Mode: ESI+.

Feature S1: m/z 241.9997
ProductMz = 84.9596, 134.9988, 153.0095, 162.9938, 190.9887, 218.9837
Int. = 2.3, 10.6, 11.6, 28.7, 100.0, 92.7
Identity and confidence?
Unknown. RT 1.5 min.

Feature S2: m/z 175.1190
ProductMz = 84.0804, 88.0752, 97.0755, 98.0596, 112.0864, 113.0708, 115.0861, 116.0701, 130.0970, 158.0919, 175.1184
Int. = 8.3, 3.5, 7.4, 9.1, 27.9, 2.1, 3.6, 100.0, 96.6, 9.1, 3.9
ann = C5H10N+ (loss of CH5N3O2), -, C5H9N2+ (loss of CH6N2O2), C5H8NO+ (loss of CH7N3O), C5H10N3+ (loss of CH5NO2), -, -, C5H10NO2+ (*CCCC(N)C(=O)O), C5H12N3O+ (loss of CH3NO), C6H12N3O2+ (loss of NH3), C6H15N4O2+ (precursor)
What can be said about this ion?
C6H14N4O2, seen as [M+H]+; assigned to Arginine, NC(N)=NCCCC(N)C(=O)O. Confidence 0.91. RT 1.5 min.
Ranked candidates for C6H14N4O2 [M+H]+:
- Arginine, NC(N)=NCCCC(N)C(=O)O 91%
- none of these 9%

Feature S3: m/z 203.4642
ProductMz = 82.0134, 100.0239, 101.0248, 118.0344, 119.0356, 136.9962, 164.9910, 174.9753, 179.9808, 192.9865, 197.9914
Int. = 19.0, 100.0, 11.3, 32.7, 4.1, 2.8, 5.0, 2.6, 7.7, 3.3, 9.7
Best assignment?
Unknown. RT 1.6 min.

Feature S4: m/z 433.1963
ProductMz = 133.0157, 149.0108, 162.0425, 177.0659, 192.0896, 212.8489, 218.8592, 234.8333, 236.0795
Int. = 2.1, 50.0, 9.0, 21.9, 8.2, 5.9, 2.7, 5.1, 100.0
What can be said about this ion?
No confident match or formula. RT 1.6 min.

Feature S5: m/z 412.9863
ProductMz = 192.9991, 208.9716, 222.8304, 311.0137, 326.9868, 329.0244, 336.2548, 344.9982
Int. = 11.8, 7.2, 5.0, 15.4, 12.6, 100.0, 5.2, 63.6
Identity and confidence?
Unknown. RT 1.7 min.

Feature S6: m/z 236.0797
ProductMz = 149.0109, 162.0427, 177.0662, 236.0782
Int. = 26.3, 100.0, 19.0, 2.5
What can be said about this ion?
No confident match or formula. RT 1.7 min.

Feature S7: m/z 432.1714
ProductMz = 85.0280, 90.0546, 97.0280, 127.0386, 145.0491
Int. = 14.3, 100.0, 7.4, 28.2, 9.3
ann = C4H5O2+, C3H8NO2+, C5H5O2+, C6H7O3+, C6H9O4+
What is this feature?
Ion formula probably C15H30NO13+. This ion alone may not settle the call. Confidence 0.74. RT 1.7 min.

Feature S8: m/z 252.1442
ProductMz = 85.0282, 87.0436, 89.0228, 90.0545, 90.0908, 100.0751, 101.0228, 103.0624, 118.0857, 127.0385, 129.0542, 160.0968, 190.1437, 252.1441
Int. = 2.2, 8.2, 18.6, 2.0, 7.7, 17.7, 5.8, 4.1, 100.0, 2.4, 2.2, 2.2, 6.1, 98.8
ann = -, C4H7O2+ (loss of C6H15NO4), C3H5O3+ (loss of C7H17NO3), -, C4H12NO+ (loss of C6H10O5), C5H10NO+ (loss of C5H12O5), C4H5O3+ (loss of C6H17NO3), -, C5H12NO2+ (loss of C5H10O4), -, -, -, C9H20NO3+ (loss of CH2O3), C10H22NO6+ (precursor)
Which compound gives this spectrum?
Ion formula probably C10H22NO6+. Confidence 0.60. RT 1.7 min.

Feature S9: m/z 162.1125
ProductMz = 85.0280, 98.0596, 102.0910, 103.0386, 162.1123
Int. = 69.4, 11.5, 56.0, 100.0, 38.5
ann = C4H5O2+ (loss of C3H11NO), C5H8NO+ (loss of C2H8O2), C5H12NO+ (loss of C2H4O2), C4H7O3+ (loss of C3H9N), C7H16NO3+ (precursor)
Best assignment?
The ion is C7H16NO3+. Confidence 1.00. RT 1.7 min.

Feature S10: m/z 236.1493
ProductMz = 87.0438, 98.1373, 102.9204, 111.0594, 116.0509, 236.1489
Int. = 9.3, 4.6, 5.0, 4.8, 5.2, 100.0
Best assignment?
Unknown. RT 1.8 min.

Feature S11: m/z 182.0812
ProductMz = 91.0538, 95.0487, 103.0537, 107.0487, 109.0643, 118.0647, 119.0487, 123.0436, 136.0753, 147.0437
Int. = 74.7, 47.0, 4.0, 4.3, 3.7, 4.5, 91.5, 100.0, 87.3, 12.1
ann = C7H7+ benzyl/tropylium, C6H7O+ (*c1ccc(O)cc1), C8H7+ (loss of CH5NO3), -, -, C8H8N+ (loss of CH2O2 + H2O), C8H7O+ (loss of CH5NO2), C7H7O2+ (loss of C2H5NO), C8H10NO+ tyrosine immonium, C9H7O2+ (loss of H2O + NH3)
Which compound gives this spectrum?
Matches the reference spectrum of Tyrosine. Formula C9H11NO3, ion [M+H]+, structure NC(Cc1ccc(O)cc1)C(=O)O. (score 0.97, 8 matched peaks). RT 1.9 min.

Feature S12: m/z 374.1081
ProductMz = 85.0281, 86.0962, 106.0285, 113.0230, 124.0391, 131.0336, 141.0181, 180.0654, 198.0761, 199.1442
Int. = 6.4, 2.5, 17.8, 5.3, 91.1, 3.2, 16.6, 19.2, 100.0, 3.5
ann = C4H5O2+, -, C6H4NO+, C5H5O3+, C6H6NO2+, -, C6H5O4+, C9H10NO3+ (loss of C6H10O7), C9H12NO4+ (loss of C6H8O6), -
Identity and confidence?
Ion C15H20NO10+, likely [M+H]+ of C15H19NO10; structure open. Class: Organooxygen compounds. Confidence 0.97. RT 1.9 min.
Ranked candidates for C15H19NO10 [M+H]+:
- O=C(OCC(O)COC1OC(C(=O)O)C(O)C(O)C1O)c1cccnc1 (in silico) 15%
- O=C(OCC(CO)OC1OC(C(=O)O)C(O)C(O)C1O)c1cccnc1 (in silico) 6%
- none of these 79%

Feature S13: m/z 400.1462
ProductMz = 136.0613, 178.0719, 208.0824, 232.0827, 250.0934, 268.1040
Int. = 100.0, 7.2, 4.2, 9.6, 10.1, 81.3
ann = C5H6N5+, C7H8N5O+, C8H10N5O2+ (loss of C7H12O6), C10H10N5O2+ (loss of C5H12O6), C10H12N5O3+ (loss of C5H10O5), C10H14N5O4+ (loss of C5H8O4)
Identity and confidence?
Ion C15H22N5O8+, likely [M+H]+ of C15H21N5O8; structure open. Confidence 0.99. RT 1.9 min.
Ranked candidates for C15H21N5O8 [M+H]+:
- OCC1OC(Nc2ncnc3c2ncn3C2OC(CO)C(O)C2O)C(O)C1O 8%
- Nc1ncnc2c1ncn2C1OC(COC2OC(CO)C(O)C2O)C(O)C1O 4%
- none of these 88%

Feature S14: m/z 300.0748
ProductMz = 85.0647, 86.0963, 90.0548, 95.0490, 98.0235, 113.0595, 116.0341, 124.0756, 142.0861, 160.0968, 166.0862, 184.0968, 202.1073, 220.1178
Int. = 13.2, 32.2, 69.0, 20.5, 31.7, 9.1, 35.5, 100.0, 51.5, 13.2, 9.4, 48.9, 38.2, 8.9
ann = C5H9O+, C5H12N+, C3H8NO2+, C6H7O+, C4H4NO2+, C6H9O2+ (loss of C3H9NO6S), C4H6NO3+ (loss of C5H12O5S), C7H10NO+ (loss of C2H8O7S), C7H12NO2+ (loss of C2H6O6S), C7H14NO3+ (loss of C2H4O5S), -, -, C9H16NO4+ (loss of H2O4S), C9H18NO5+ (loss of SO3)
Annotation?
Ion C9H18NO8S+, likely [M+H]+ of C9H17NO8S; structure open. Class: Carboxylic acids and derivatives. Confidence 0.99. RT 1.9 min.
Ranked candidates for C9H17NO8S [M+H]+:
- CC(C)(COS(=O)(=O)O)C(O)C(=O)NCCC(=O)O (in silico) 14%
- CC(C)(CO)C(OS(=O)(=O)O)C(=O)NCCC(=O)O (in silico) 4%
- CC(C)(CO)C(O)C(=O)NCCC(=O)OS(=O)(=O)O 3%
- none of these 79%

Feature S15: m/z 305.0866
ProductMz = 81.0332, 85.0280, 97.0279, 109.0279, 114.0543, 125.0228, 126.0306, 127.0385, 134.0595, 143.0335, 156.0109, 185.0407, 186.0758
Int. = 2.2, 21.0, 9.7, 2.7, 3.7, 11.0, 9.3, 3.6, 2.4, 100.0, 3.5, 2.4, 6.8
ann = -, C4H5O2+, C5H5O2+, -, -, C6H5O3+ (loss of C6H12O6), -, -, -, C6H7O4+ (loss of C6H10O5), -, -, -
Identity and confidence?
Ion C12H17O9+, likely [M+H]+ of C12H16O9; structure open. Confidence 0.97. RT 1.9 min.
Ranked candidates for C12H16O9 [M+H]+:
- O=c1cc(COC2OC(CO)C(O)C(O)C2O)occ1O 45%
- O=c1cc(CO)occ1OC1OC(CO)C(O)C(O)C1O 4%
- none of these 51%

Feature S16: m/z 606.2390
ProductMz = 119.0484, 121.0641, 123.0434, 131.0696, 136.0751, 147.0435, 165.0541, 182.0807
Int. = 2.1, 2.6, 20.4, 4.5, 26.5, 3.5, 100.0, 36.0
ann = -, -, C7H7O2+, C6H11O3+, C8H10NO+, -, C9H9O3+, C9H12NO3+
What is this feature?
Ion formula probably C26H40NO15+. Confidence 0.79. RT 1.9 min.

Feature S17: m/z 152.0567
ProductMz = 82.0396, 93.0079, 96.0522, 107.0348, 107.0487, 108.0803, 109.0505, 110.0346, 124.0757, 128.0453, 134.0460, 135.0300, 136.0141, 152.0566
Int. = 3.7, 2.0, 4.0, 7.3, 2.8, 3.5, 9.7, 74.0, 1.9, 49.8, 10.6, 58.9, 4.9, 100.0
ann = -, -, -, -, -, -, C4H5N4+ (loss of HNCO), C4H4N3O+ (loss of CH2N2), -, -, C5H4N5+ (loss of H2O), C5H3N4O+ (loss of NH3), -, C5H6N5O+ (precursor)
Annotation?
Neutral formula C5H5N5O ([M+H]+); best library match guanine, SMILES N=c1nc(O)c2nc[nH]c2[nH]1. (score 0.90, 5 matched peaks). RT 1.9 min.

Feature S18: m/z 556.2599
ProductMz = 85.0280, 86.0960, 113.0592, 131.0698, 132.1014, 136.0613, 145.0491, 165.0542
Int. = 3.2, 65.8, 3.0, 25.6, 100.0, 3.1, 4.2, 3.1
ann = -, C5H12N+, -, C6H11O3+, C6H14NO2+, -, C6H9O4+, -
Identity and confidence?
Ion formula probably C23H42NO14+. Confidence 0.81. RT 1.9 min.

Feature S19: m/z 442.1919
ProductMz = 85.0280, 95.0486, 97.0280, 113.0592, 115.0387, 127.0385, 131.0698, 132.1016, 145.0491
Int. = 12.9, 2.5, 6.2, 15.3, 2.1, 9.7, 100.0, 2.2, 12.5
ann = C4H5O2+, -, C5H5O2+, C6H9O2+, -, C6H7O3+, C6H11O3+, -, C6H9O4+
Best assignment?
Ion C17H32NO12+, likely [M+NH4]+ of C17H28O12; structure open. Confidence 0.99. RT 1.9 min.

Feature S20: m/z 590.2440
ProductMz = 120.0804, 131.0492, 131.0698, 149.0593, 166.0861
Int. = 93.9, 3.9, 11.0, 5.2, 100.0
ann = C8H10N+, -, C6H11O3+, C9H9O2+, C9H12NO2+
What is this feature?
The ion is C26H40NO14+. Class: Carboxylic acids and derivatives. Confidence 0.99. RT 1.9 min.

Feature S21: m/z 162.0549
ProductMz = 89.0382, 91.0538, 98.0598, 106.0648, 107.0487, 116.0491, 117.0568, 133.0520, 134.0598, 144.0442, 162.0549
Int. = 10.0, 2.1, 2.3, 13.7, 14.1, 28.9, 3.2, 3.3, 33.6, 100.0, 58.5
ann = C7H5+ (loss of C2H3NO2), -, -, C7H8N+ (loss of C2O2), C7H7O+ (loss of C2HNO), C8H6N+ (loss of CH2O2), -, -, C8H8NO+ (loss of CO), C9H6NO+ (loss of H2O), C9H8NO2+ (precursor)
What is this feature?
Ion C9H8NO2+, likely [M+H]+ of C9H7NO2; structure open. Confidence 0.94. RT 1.9 min.
Ranked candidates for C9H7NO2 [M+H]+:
- 2,4-Quinolinediol, Oc1cc(O)c2ccccc2n1 10%
- 2,8-Quinolinediol, O=c1ccc2cccc(O)c2[nH]1 6%
- quinoline-2,6-diol, Oc1ccc2nc(O)ccc2c1 4%
- 7-hydroxy-1H-quinolin-2-one, O=c1ccc2ccc(O)cc2[nH]1 4%
- none of these 76%

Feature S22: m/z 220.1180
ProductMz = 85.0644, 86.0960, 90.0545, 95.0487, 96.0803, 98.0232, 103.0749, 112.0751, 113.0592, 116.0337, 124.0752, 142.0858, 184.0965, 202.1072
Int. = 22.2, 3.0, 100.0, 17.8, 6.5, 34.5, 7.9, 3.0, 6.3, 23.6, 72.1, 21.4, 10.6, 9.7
ann = C5H9O+ (loss of C4H9NO4), -, C3H8NO2+ (loss of C6H10O3), C6H7O+ (loss of C3H11NO4), -, C4H4NO2+ (loss of C5H14O3), -, -, -, C4H6NO3+ (*C(=O)NCCC(=O)O), C7H10NO+ (loss of C2H8O4), C7H12NO2+ (loss of C2H6O3), C9H14NO3+ (loss of 2 H2O), C9H16NO4+ (loss of H2O)
Identity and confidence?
[M+H]+ of pantothenic acid (C9H17NO5); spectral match. CC(C)(CO)C(O)C(=O)NCCC(=O)O. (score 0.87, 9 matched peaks). RT 2.0 min.

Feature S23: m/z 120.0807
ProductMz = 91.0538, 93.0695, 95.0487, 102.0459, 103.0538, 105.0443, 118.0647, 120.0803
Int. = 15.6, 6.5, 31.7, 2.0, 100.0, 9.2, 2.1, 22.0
ann = C7H7+ (loss of CH3N), C7H9+ (loss of HCN), -, -, C8H7+ (loss of NH3), -, -, C8H10N+ (precursor)
Annotation?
The ion is C8H10N+. May be an in-source fragment. Confidence 1.00. RT 2.0 min.

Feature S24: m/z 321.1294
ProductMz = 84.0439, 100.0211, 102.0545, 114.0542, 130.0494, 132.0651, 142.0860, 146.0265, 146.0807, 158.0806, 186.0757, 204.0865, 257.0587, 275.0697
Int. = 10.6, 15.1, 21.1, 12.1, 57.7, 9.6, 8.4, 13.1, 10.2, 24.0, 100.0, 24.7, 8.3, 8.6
ann = C4H6NO+, -, C4H8NO2+, C5H8NO2+, C5H8NO3+ (loss of C7H13NO5), C5H10NO3+ (loss of C7H11NO5), C7H12NO2+ (loss of C5H9NO6), -, C6H12NO3+ (loss of C6H9NO5), C7H12NO3+ (loss of C5H9NO5), C8H12NO4+ (loss of C4H9NO4), C8H14NO5+ (loss of C4H7NO3), -, -
Best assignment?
Ion C12H21N2O8+, likely [M+H]+ of C12H20N2O8; structure open. Confidence 0.95. RT 2.0 min.
Ranked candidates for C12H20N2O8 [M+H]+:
- 3-epi-3-hydroxy-2'-deoxymugineic acid, O=C(O)C(O)CCNC(CCN1CC(O)C1C(=O)O)C(=O)O 14%
- none of these 86%

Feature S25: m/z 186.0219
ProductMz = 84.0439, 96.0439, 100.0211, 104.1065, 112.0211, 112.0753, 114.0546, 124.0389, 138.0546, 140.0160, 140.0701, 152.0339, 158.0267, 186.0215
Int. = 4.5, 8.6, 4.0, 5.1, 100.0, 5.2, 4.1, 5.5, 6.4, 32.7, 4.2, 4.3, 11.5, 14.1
ann = C4H6NO+ (loss of C3H2O2S), C5H6NO+ (loss of C2H2O2S), C4H6NS+ (loss of C3H2O3), -, C5H6NS+ (loss of C2H2O3), -, C5H8NO2+ (loss of C2OS), C6H6NO2+ (loss of CH2OS), C7H8NO2+ (loss of OS), C6H6NOS+ (loss of CH2O2), -, C7H6NO3+ (loss of H2S), C6H8NO2S+ (loss of CO), C7H8NO3S+ (precursor)
What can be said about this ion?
The ion is C7H8NO3S+. Confidence 1.00. RT 2.0 min.
Ranked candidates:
- O=C(O)CCC(=O)NC(CS)C(=O)O as [M+H-2H2O]+ (in silico) 16%
- 2-(2,5-dioxopyrrolidin-1-yl)-3-sulfanylpropanoic acid, O=C(O)C(CS)N1C(=O)CCC1=O as [M+H-H2O]+ 4%
- none of these 80%

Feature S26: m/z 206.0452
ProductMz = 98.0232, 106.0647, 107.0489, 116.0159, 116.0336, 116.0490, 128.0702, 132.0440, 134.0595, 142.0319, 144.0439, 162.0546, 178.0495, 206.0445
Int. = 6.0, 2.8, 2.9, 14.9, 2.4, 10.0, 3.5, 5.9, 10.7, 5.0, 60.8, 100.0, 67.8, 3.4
ann = C4H4NO2+ (loss of C6H4O2), -, -, -, -, C8H6N+ (loss of C2H2O4), -, C8H6NO+ (loss of C2H2O3), C8H8NO+ (loss of C2O3), -, C9H6NO+ (loss of CH2O3), C9H8NO2+ (loss of CO2), C9H8NO3+ (loss of CO), C10H8NO4+ (precursor)
What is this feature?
Ion C10H8NO4+, likely [M+H]+ of C10H7NO4; structure open. Confidence 0.95. RT 2.0 min.

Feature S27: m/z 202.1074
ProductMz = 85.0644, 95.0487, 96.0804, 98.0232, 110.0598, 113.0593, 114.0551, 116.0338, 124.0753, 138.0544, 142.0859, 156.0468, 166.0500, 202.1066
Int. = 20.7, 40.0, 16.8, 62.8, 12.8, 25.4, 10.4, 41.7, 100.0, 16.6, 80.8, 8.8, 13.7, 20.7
ann = C5H9O+ (loss of C4H7NO3), C6H7O+ (loss of C3H9NO3), C6H10N+ (loss of C3H6O4), C4H4NO2+ (loss of C5H12O2), C6H8NO+ (loss of C3H8O3), C6H9O2+ (loss of C3H7NO2), C5H8NO2+ (loss of C4H8O2), C4H6NO3+ (loss of C5H10O), C7H10NO+ (loss of C2H6O3), C7H8NO2+ (loss of C2H8O2), C7H12NO2+ (loss of C2H4O2), -, -, C9H16NO4+ (precursor)
Which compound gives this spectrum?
The ion is C9H16NO4+. Confidence 1.00. RT 2.1 min.

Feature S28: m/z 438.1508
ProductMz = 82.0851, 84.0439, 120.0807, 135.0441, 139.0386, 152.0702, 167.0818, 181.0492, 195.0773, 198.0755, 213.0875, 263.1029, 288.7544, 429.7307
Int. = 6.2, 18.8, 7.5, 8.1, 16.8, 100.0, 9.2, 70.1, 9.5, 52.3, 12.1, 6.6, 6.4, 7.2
ann = -, C4H6NO+, C8H10N+, C8H7O2+, C7H7O3+, C8H10NO2+, C8H11N2O2+, C9H9O4+, -, C9H12NO4+, -, -, -, -
What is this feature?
The ion is C19H24N3O9+. Class: Polypeptides. Confidence 0.99. RT 2.1 min.

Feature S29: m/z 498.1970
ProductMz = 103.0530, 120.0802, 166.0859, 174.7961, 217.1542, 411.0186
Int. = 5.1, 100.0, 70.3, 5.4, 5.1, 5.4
ann = C8H7+, C8H10N+, C9H12NO2+, -, -, -
What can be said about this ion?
The ion is C23H32NO11+. Confidence 0.94. RT 2.1 min.

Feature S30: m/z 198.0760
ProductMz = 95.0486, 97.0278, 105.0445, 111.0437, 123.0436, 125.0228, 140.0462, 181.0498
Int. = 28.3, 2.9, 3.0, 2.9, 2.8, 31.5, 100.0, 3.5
ann = C6H7O+ (loss of C3H5NO3), -, -, -, -, C6H5O3+ (loss of C3H7NO), C7H8O3+•, -
What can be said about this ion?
The ion is C9H12NO4+. Confidence 1.00. RT 2.1 min.

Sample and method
Sample origin: Sorghum bicolor
Instrument: Orbitrap Fusion
This injection: method: HSS T3 reversed-phase LC, positive ESI, Orbitrap Fusion; strain: accession PI29; material: root
Title: Sorghum Root Metabolomics
